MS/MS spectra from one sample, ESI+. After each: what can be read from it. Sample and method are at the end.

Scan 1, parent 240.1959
83.0857	14	C6H11+
91.0543	7	C7H7+
95.0856	4	C7H11+
101.0965	3
112.1122	76	C7H14N+
113.0962	25	C7H13O+
128.1071	90	C7H14NO+
130.1228	11	C7H16NO+
140.1071	31	C8H14NO+
149.0962	6
158.1177	17	C8H16NO2+ (loss of C6H10)
164.0789	3
212.2011	46	C13H26NO+ (loss of CO)
240.1961	100	C14H26NO2+ precursor
Annotation: Ion formula C14H26NO2+; adduct and structure open. Confidence 0.95. RT 9.1 min.

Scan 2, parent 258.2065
81.0701	11	C6H9+
83.0857	9	C6H11+
93.0700	5	C7H9+
95.0856	10	C7H11+
97.1012	7	C7H13+
107.0856	10	C8H11+
121.1013	8	C9H13+
163.1482	24	C12H19+ (loss of C2H9NO3)
173.1326	9	C13H17+ (loss of CH11NO3)
180.1748	26	C12H22N+ (loss of C2H6O3)
181.1588	11	C12H21O+ (loss of C2H7NO2)
208.1696	5	C13H22NO+ (loss of CH6O2)
223.1695	6	C14H23O2+ (loss of H2O + NH3)
226.1804	100	C13H24NO2+ (loss of CH4O)
Annotation: Ion formula C14H28NO3+; adduct and structure open. Class: Fatty Acyls. Confidence 1.00. RT 9.1 min.

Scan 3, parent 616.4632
87.0441	4	C4H7O2+
88.9587	2
89.0598	3
99.0806	4
101.0962	4	C6H13O+
102.0429	2
115.0755	12	C6H11O2+
117.0911	100	C6H13O2+
146.9106	2
175.1330	37	C9H19O3+
233.1752	12	C12H25O4+
291.2170	4	C15H31O5+
309.0387	2
557.8867	2
Annotation: PPG (10), CC(O)COC(C)COC(C)COC(C)COC(C)COC(C)COC(C)COC(C)COC(C)COC(C)CO or a close isomer (C30H62O11, [M+NH4]+). Class: Organooxygen compounds. Confidence 0.94. RT 9.2 min.
Ranked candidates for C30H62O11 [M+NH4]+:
- PPG (10), CC(O)COC(C)COC(C)COC(C)COC(C)COC(C)COC(C)COC(C)COC(C)COC(C)CO 48%
- CC(O)COC(C)COC(C)COC(C)COC(C)COCC(C)OCC(C)OCC(C)OCC(C)OCC(C)O 10%
- none of these 42%

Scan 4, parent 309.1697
95.0855	5	C7H11+
107.0857	6	C8H11+
133.1006	6	C10H13+
161.0967	5	C11H13O+
207.1014	12	C12H15O3+
225.1115	6	C12H17O4+ (loss of C5H8O)
231.1381	6	C15H19O2+ (loss of C2H6O3)
235.0960	5	C13H15O4+ (loss of C4H10O)
245.1538	10	C16H21O2+ (loss of CH2O2 + H2O)
249.1123	13	C14H17O4+ (loss of C3H8O)
263.1645	6	C16H23O3+ (loss of CH2O2)
291.1596	93	C17H23O4+ (loss of H2O)
291.1951	8
309.1696	100	C17H25O5+ precursor
Annotation: C17H25O5+; most likely C17H24O5 as [M+H]+. No structure assigned. Confidence 0.96. RT 9.2 min.

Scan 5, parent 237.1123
83.0493	6	C5H7O+
107.0857	6	C8H11+
111.0442	25	C6H7O2+
121.1012	7	C9H13+
125.0599	7	C7H9O2+
153.0547	23	C8H9O3+ (loss of C5H8O)
161.1328	6
163.1119	7	C11H15O+ (loss of C2H2O3)
181.0498	7	C9H9O4+ (loss of C4H8)
181.1223	12	C11H17O2+ (loss of C2O2)
191.1066	23	C12H15O2+ (loss of CH2O2)
209.1174	100	C12H17O3+ (loss of CO)
219.1742	7
237.1126	10	C13H17O4+ precursor
Annotation: Ion formula C13H17O4+; adduct and structure open. Confidence 0.99. RT 9.2 min.

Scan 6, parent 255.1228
109.1013	5	C8H13+
111.0442	9	C6H7O2+
125.0599	3
153.0548	15	C8H9O3+
181.0498	3
181.1224	6	C11H17O2+ (loss of C2H2O3)
191.1067	8	C12H15O2+ (loss of CH2O2 + H2O)
191.1794	3
195.1380	3
209.1174	100	C12H17O3+ (loss of CH2O2)
219.1746	3
237.0908	5
237.1122	27	C13H17O4+ (loss of H2O)
237.1850	5
Annotation: Ion formula C13H19O5+; adduct and structure open. Confidence 1.00. RT 9.2 min.

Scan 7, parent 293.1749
111.0441	8	C6H7O2+
125.0597	4	C7H9O2+
153.0548	17	C8H9O3+
163.0389	4	C9H7O3+
163.1119	6	C11H15O+
181.0497	29	C9H9O4+
181.1221	6	C11H17O2+
191.1068	26	C12H15O2+
195.1016	6	C11H15O3+ (loss of C6H10O)
209.1174	77	C12H17O3+ (loss of C5H8O)
219.1019	12	C13H15O3+ (loss of C4H10O)
237.1124	100	C13H17O4+ (loss of C4H8)
265.1806	4	C16H25O3+ (loss of CO)
293.1739	13	C17H25O4+ precursor
Annotation: Ion formula C17H25O4+; adduct and structure open. Confidence 0.99. RT 9.2 min.

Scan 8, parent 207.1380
91.0543	12	C7H7+
93.0700	11	C7H9+
99.0442	5	C5H7O2+
105.0700	4
107.0492	10	C7H7O+
109.0649	16	C7H9O+ (loss of C6H10O)
119.0605	2
119.0857	4	C9H11+ (loss of C4H8O2)
121.0649	100	C8H9O+ (loss of C5H10O)
121.1011	4
147.0806	11	C10H11O+ (loss of C3H8O)
149.0963	63	C10H13O+ (loss of C3H6O)
189.1279	4
207.1386	6	C13H19O2+ precursor
Annotation: Ion formula C13H19O2+; adduct and structure open. Confidence 0.99. RT 9.3 min.

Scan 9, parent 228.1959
81.0700	40	C6H9+
83.0857	34	C6H11+
93.0699	13	C7H9+
95.0855	100	C7H11+
97.1012	26	C7H13+
109.1012	64	C8H13+
111.0804	10	C7H11O+
119.0856	17	C9H11+
133.1012	21	C10H13+ (loss of C3H13NO2)
147.1168	12	C11H15+ (loss of C2H11NO2)
151.1481	11	C11H19+ (loss of C2H7NO2)
175.1482	63	C13H19+ (loss of 2 H2O + NH3)
193.1587	26	C13H21O+ (loss of H2O + NH3)
228.1960	11	C13H26NO2+ precursor
Annotation: Ion formula C13H26NO2+; adduct and structure open. Class: Fatty Acyls. Confidence 1.00. RT 9.4 min.

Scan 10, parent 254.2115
83.0857	6	C6H11+
85.0285	6	C4H5O2+
91.0542	3
93.0700	7	C7H9+
95.0856	36	C7H11+
100.1121	83	C6H14N+
109.1013	16	C8H13+
113.0598	3
119.0856	16	C9H11+
137.0962	21	C9H13O+
155.1068	100	C9H15O2+ (loss of C6H13N)
180.1467	3
198.0667	4
254.2117	30	C15H28NO2+ precursor
Annotation: Ion formula C15H28NO2+; adduct and structure open. Confidence 0.99. RT 9.4 min.

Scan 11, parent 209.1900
83.0857	17	C6H11+
84.9598	17
85.1013	15	C6H13+
95.0856	35	C7H11+
107.0856	21	C8H11+
109.1012	19	C8H13+
111.0804	10	C7H11O+ (loss of C7H14)
121.1012	17	C9H13+ (loss of C5H12O)
125.0962	35	C8H13O+ (loss of C6H12)
135.1169	36	C10H15+ (loss of C4H10O)
153.1275	65	C10H17O+ (loss of C4H8)
167.1432	13	C11H19O+ (loss of C3H6)
191.1794	10	C14H23+ (loss of H2O)
209.1901	100	C14H25O+ precursor
Annotation: Ion formula C14H25O+; adduct and structure open. Confidence 1.00. RT 9.4 min.

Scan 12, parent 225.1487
79.0545	27	C6H7+
81.0701	100	C6H9+
95.0856	22	C7H11+
99.0805	11	C6H11O+
107.0856	16	C8H11+
109.1013	24	C8H13+
119.0856	11	C9H11+
123.1167	10	C9H15+
133.1014	16	C10H13+ (loss of C3H8O3)
147.1170	12	C11H15+ (loss of C2H6O3)
149.1326	37	C11H17+ (loss of C2H4O3)
189.1639	27
207.1743	14
225.1478	39	C13H21O3+ precursor
Annotation: Ion formula C13H21O3+; adduct and structure open. Confidence 1.00. RT 9.5 min.

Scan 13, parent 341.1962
107.0856	8	C8H11+
109.1013	3
111.0442	2
139.0391	9	C7H7O3+
149.0963	4
153.0911	11	C9H13O2+
167.1068	7	C10H15O2+
171.0654	4
195.1017	94	C11H15O3+
209.1538	100	C13H21O2+
225.1123	13	C12H17O4+
227.1280	35	C12H19O4+
235.0966	3
291.1599	3
Annotation: Ion formula C18H29O6+; adduct and structure open. Confidence 0.99. RT 9.5 min.

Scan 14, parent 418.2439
83.0493	4	C5H7O+
101.0598	19	C5H9O2+
111.0441	39	C6H7O2+
129.0547	54	C6H9O3+
147.0652	37	C6H11O4+
183.1017	25	C10H15O3+
201.1122	100	C10H17O4+
255.1592	6	C14H23O4+
273.1700	1
311.1492	3
329.1598	11
347.1679	1
383.2074	2
401.2176	27	C20H33O8+ (loss of NH3)
Annotation: Tentative: (AA-BD)2 cylic (C20H32O8, [M+NH4]+), O=C1CCCCC(=O)OCCCCOC(=O)CCCCC(=O)OCCCCO1, or a close isomer. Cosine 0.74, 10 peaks. RT 9.6 min.

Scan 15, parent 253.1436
81.0701	15	C6H9+
95.0855	16	C7H11+
109.1013	16	C8H13+
119.0858	11	C9H11+
121.1013	10	C9H13+
137.0598	12	C8H9O2+
165.0547	51	C9H9O3+ (loss of C5H12O)
179.1069	34	C11H15O2+ (loss of C3H6O2)
207.1017	48	C12H15O3+ (loss of C2H6O)
221.1178	18	C13H17O3+ (loss of CH4O)
225.1486	89	C13H21O3+ (loss of CO)
235.0955	23
235.1695	21
253.1436	100	C14H21O4+ precursor
Annotation: Ion formula C14H21O4+; adduct and structure open. Confidence 0.92. RT 9.6 min.

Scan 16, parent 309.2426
81.0701	24	C6H9+
93.0700	24	C7H9+
95.0492	14	C6H7O+
95.0856	25	C7H11+
99.0805	33	C6H11O+
107.0856	19	C8H11+
119.0857	13	C9H11+
121.1014	19	C9H13+
133.1012	15	C10H13+
151.1119	21	C10H15O+
165.1277	14	C11H17O+
277.2166	100	C18H29O2+ (loss of CH4O)
291.1956	22
309.2423	45	C19H33O3+ precursor
Annotation: Ion formula C19H33O3+; adduct and structure open. Class: Fatty Acyls. Confidence 1.00. RT 9.6 min.

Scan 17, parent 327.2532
81.0701	42	C6H9+
85.1013	56	C6H13+
93.0700	33	C7H9+
95.0856	48	C7H11+
107.0857	25	C8H11+
113.0962	75	C7H13O+
121.1013	81	C9H13+
139.1119	76	C9H15O+
149.0963	26	C10H13O+
183.1381	37	C11H19O2+
217.1437	32	C11H21O4+
277.2165	100	C18H29O2+ (loss of CH6O2)
295.2273	45	C18H31O3+ (loss of CH4O)
309.2425	40	C19H33O3+ (loss of H2O)
Annotation: C19H35O4+; most likely C19H34O4 as [M+H]+. No structure assigned. Class: Fatty Acyls. Confidence 0.95. RT 9.6 min.

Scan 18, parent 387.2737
81.0701	19	C6H9+
93.0700	17	C7H9+
95.0856	33	C7H11+
107.0857	13	C8H11+
113.0962	15	C7H13O+
121.1013	17	C9H13+
139.1119	13	C9H15O+
147.1170	16	C11H15+
165.1275	21	C11H17O+
277.2166	55	C18H29O2+
295.2273	17	C18H31O3+ (loss of C3H8O3)
351.2534	11	C21H35O4+ (loss of 2 H2O)
369.2646	16	C21H37O5+ (loss of H2O)
387.2723	100	C21H39O6+ precursor
Annotation: Ion formula C21H39O6+; adduct and structure open. Confidence 0.97. RT 9.7 min.

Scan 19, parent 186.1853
88.0758	11	C4H10NO+ (loss of C7H14)
102.0914	6	C5H12NO+ (loss of C6H12)
116.1071	26	C6H14NO+ (loss of C5H10)
130.1231	1
186.1854	100	C11H24NO+ precursor
Annotation: C11H24NO+; most likely C11H23NO as [M+H]+. No structure assigned. Confidence 0.95. RT 9.7 min.
Ranked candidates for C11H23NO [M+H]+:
- N-pentylhexanamide, CCCCCNC(=O)CCCCC 29%
- N-nonylacetamide, CCCCCCCCCNC(C)=O 7%
- undecanamide, CCCCCCCCCCC(N)=O 3%
- none of these 61%

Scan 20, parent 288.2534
81.0701	2
83.0858	2
88.0759	50	C4H10NO+
95.0856	3
106.0864	100	C4H12NO2+
107.0856	1
109.1012	2
161.1325	1
179.1431	1
227.2009	24	C14H27O2+ (loss of C2H7NO)
270.1922	1
270.2436	4	C16H32NO2+ (loss of H2O)
270.2796	2
288.2534	12	C16H34NO3+ precursor
Annotation: Lauryl diethanolamide, CCCCCCCCCCCC(=O)N(CCO)CCO or a close isomer (C16H33NO3, [M+H]+). Class: Fatty Acyls. Confidence 0.99. RT 9.7 min.
Ranked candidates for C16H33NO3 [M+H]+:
- Lauryl diethanolamide, CCCCCCCCCCCC(=O)N(CCO)CCO 16%
- none of these 84%

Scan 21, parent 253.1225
91.0542	2
95.0857	3
105.0336	8	C7H5O+
119.0857	3
175.0755	89	C11H11O2+ (loss of C6H6)
178.0777	3
193.1014	3
207.0807	11	C15H11O+ (loss of C2H6O)
211.0943	3
219.0810	2
220.0882	4
225.1848	2
235.1120	100	C17H15O+ (loss of H2O)
253.1224	55	C17H17O2+ precursor
Annotation: C17H17O2+; most likely C17H16O2 as [M+H]+. No structure assigned. Confidence 0.99. RT 9.8 min.

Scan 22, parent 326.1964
95.0856	8	C7H11+
97.0648	7	C6H9O+
107.0854	7	C8H11+
111.0806	100	C7H11O+
119.0858	9	C9H11+
121.1012	6	C9H13+
151.1120	7	C10H15O+
165.0906	6	C10H13O2+
179.1069	17	C11H15O2+
207.1018	37	C12H15O3+
223.1329	6	C13H19O3+
225.1125	9	C12H17O4+
226.1800	10	C13H24NO2+
309.1698	7	C17H25O5+ (loss of NH3)
Annotation: Best ion formula, uncertain: C17H28NO5+. Confidence 0.88. RT 9.8 min.

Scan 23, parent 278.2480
81.0701	99	C6H9+
93.0700	34	C7H9+
95.0856	100	C7H11+
107.0857	34	C8H11+
109.1013	63	C8H13+
121.1013	41	C9H13+
123.1169	31	C9H15+
135.1169	33	C10H15+
149.1325	28	C11H17+
163.1481	25	C12H19+
173.1329	24
243.2109	42	C18H27+ (loss of H2O + NH3)
261.2216	70	C18H29O+ (loss of NH3)
278.2486	35	C18H32NO+ precursor
Annotation: Ion formula C18H32NO+; adduct and structure open. Confidence 0.96. RT 9.8 min.

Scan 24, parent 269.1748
95.0855	11	C7H11+
107.0856	7	C8H11+
109.1013	23	C8H13+
135.0806	12	C9H11O+
137.0962	11	C9H13O+
139.0754	13	C8H11O2+
149.1326	14	C11H17+
151.1482	12	C11H19+
167.1432	10	C11H19O+
191.1432	8	C13H19O+ (loss of C2H6O3)
193.1588	8	C13H21O+ (loss of C2H4O3)
195.1381	100	C12H19O2+ (loss of C3H6O2)
251.2008	8
269.1740	9	C15H25O4+ precursor
Annotation: C15H25O4+; most likely C15H24O4 as [M+H]+. No structure assigned. Confidence 0.91. RT 9.8 min.

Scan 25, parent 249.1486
85.0649	89	C5H9O+
107.0491	2
121.0285	15	C7H5O2+
127.0754	2
133.0649	1
135.0805	4
147.0805	4
149.0598	100	C9H9O2+
161.0961	4
173.0962	2
175.1118	17	C12H15O+ (loss of C3H6O2)
189.1274	5	C13H17O+ (loss of C2H4O2)
217.1225	16	C14H17O2+ (loss of CH4O)
249.1487	15	C15H21O3+ precursor
Annotation: Ion formula C15H21O3+; adduct and structure open. Confidence 1.00. RT 9.8 min.

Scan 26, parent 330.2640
81.0701	4
93.0699	3
99.0805	7	C6H11O+
107.0856	3
109.1013	4
135.1168	4	C10H15+
141.1274	15	C9H17O+
151.1118	3
161.1325	3
163.1118	4
169.1224	9	C10H17O2+
259.2058	3
277.2164	28	C18H29O2+ (loss of 2 H2O + NH3)
295.2270	100	C18H31O3+ (loss of H2O + NH3)
Annotation: Ion formula C18H36NO4+; adduct and structure open. Confidence 1.00. RT 9.9 min.

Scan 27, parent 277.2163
81.0701	24	C6H9+
89.0598	59
93.0700	25	C7H9+
95.0856	32	C7H11+
107.0856	26	C8H11+
109.1013	23	C8H13+
119.0857	22	C9H11+
121.1013	27	C9H13+
133.1014	25	C10H13+
135.1170	25	C10H15+
147.1169	61	C11H15+
235.1695	44	C15H23O2+ (loss of C3H6)
259.2059	39	C18H27O+ (loss of H2O)
277.2164	100	C18H29O2+ precursor
Annotation: Ion formula C18H29O2+; adduct and structure open. Confidence 1.00. Co-elutes with scan 26, which gives this ion as a fragment: possibly formed in the source. RT 9.9 min.

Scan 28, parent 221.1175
95.0856	19	C7H11+
105.0336	88	C7H5O+
107.0856	21	C8H11+
133.1014	20	C10H13+ (loss of C3H4O3)
137.0600	35	C8H9O2+ (loss of C5H8O)
153.0911	22	C9H13O2+ (loss of C4H4O)
163.0754	27	C10H11O2+ (loss of C3H6O)
165.0546	28	C9H9O3+ (loss of C4H8)
165.0912	31	C10H13O2+ (loss of C3H4O)
193.1225	51	C12H17O2+ (loss of CO)
193.1589	30
203.1434	22
203.1798	22
221.1176	100	C13H17O3+ precursor
Annotation: Ion formula C13H17O3+; adduct and structure open. Possibly formed in the source. Confidence 0.99. RT 9.9 min.

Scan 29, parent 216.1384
81.0700	7	C6H9+
91.0543	25	C7H7+
107.0491	2
117.0699	1
119.0492	1
141.0699	3
143.0856	3
145.0648	3
159.1169	25	C12H15+ (loss of C2H3NO)
169.1012	6	C13H13+ (loss of CH5NO)
186.1278	12	C13H16N+ (loss of CH2O)
187.1118	100	C13H15O+ (loss of CH3N)
188.1433	1
216.1385	62	C14H18NO+ precursor
Annotation: C14H18NO+; most likely C14H17NO as [M+H]+. No structure assigned. Confidence 0.88. RT 9.9 min.

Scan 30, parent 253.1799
81.0337	2
95.0492	4
97.0285	9	C5H5O2+
99.0441	3
109.1012	1
113.0597	2
123.0441	9	C7H7O2+
137.0962	2
141.0546	48	C7H9O3+
151.1118	4
179.1067	19	C11H15O2+ (loss of C4H10O)
197.1173	100	C11H17O3+ (loss of C4H8)
210.1251	1
253.1799	15	C15H25O3+ precursor
Annotation: C15H25O3+; most likely C15H24O3 as [M+H]+. No structure assigned. Confidence 0.94. RT 9.9 min.
Ranked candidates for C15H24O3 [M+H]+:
- 5,7-ditert-butyl-8-oxabicyclo[3.2.1]octane-3,6-dione, CC(C)(C)C1C(=O)C2(C(C)(C)C)CC(=O)CC1O2 9%
- CC(C)(C)CC(=O)C=CC=CC(=O)OC(C)(C)C (in silico) 4%
- none of these 87%

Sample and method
Source given for the study: environmental samples
Acquired on: Q Exactive
Study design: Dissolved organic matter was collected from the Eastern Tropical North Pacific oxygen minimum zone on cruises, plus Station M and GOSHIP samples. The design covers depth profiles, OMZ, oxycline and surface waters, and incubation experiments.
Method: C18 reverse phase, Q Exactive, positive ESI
Extract: solid phase extraction (PPL), methanol
Material: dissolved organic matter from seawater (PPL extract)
Title: Lab ETNP 2017 and 2018
Repository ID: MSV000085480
